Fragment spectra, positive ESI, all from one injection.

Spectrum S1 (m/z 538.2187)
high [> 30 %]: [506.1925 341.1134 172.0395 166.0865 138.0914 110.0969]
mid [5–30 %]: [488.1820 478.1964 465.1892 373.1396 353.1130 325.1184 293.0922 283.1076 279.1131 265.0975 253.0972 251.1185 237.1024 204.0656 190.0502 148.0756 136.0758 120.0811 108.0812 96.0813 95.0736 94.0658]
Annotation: Likely formula C28H31N3O8 ([M+H]+, ion C28H32N3O8+). Estimated probability 0.94. CE 27.5.

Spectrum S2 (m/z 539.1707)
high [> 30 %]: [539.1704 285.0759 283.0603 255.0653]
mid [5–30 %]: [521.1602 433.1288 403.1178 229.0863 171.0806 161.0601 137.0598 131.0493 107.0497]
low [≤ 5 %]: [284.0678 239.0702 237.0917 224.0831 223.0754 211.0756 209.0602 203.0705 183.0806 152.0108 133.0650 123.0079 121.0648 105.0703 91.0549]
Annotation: Likely formula C32H26O8 ([M+H]+, ion C32H27O8+). Estimated probability 0.96. CE 27.5.

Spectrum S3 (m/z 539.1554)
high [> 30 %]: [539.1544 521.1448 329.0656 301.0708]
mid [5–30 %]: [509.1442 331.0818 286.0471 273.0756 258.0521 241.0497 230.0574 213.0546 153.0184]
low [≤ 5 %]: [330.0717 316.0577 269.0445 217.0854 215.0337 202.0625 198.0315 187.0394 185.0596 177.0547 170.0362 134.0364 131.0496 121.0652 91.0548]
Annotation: Likely formula C28H26O11 ([M+H]+, ion C28H27O11+). Estimated probability 0.94. CE 27.5.
Ranked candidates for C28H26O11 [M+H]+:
0.08 5-MethoxyanthocercinA, COc1ccc(-c2coc3c4c(c(OC)cc3c2=O)OC(c2cc(OC)c(O)c(OC)c2)C(CO)O4)cc1O
0.04 COc1cc2c(cc1OC)C(O)C(Oc1c(OC)cc(-c3cc(=O)c4c(O)cc(O)cc4o3)cc1OC)CO2 (in silico)
0.88 none of these

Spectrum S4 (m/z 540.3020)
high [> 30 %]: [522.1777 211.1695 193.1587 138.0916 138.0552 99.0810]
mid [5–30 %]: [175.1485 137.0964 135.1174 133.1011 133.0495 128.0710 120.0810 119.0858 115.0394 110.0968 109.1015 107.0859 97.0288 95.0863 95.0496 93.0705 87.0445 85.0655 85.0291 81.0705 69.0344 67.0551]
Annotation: Composition C24H46NO12+; not identified further. Estimated probability 1.00. CE 27.5.

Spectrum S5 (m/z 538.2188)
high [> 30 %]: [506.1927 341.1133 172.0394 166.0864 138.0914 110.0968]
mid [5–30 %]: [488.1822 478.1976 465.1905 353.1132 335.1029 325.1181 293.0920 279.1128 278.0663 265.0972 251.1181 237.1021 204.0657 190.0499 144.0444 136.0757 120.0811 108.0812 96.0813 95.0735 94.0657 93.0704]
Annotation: Likely formula C28H31N3O8 ([M+H]+, ion C28H32N3O8+). Estimated probability 0.94. CE 27.5.

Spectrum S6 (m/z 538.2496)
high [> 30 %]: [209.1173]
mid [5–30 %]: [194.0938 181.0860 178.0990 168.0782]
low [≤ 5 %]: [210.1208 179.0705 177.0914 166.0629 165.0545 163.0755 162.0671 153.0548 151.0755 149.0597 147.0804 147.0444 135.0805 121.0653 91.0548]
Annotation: Likely formula C23H36O13 ([M+NH4]+, ion C23H40NO13+). Estimated probability 0.98. CE 27.5.

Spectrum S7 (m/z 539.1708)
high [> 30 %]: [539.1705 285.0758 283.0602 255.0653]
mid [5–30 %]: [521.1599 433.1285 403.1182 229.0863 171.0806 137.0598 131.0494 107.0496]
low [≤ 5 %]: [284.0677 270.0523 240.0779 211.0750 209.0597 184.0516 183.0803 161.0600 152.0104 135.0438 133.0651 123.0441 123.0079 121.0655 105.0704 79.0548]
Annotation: Likely formula C32H26O8 ([M+H]+, ion C32H27O8+). Estimated probability 0.96. CE 27.5.

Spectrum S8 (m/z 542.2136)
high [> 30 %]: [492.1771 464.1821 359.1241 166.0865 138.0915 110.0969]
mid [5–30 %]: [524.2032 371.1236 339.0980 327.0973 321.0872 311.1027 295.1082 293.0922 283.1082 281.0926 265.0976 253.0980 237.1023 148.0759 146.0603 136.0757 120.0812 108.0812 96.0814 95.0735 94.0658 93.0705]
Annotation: Likely formula C27H31N3O9 ([M+H]+, ion C27H32N3O9+). Estimated probability 0.96. CE 27.5.

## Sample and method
Source given for the study: Amorpha fruticosa
Acquired on: Q Exactive
Project: Reference metabolome of Amorpha fruticosa, several tissues, redundant spectra removed
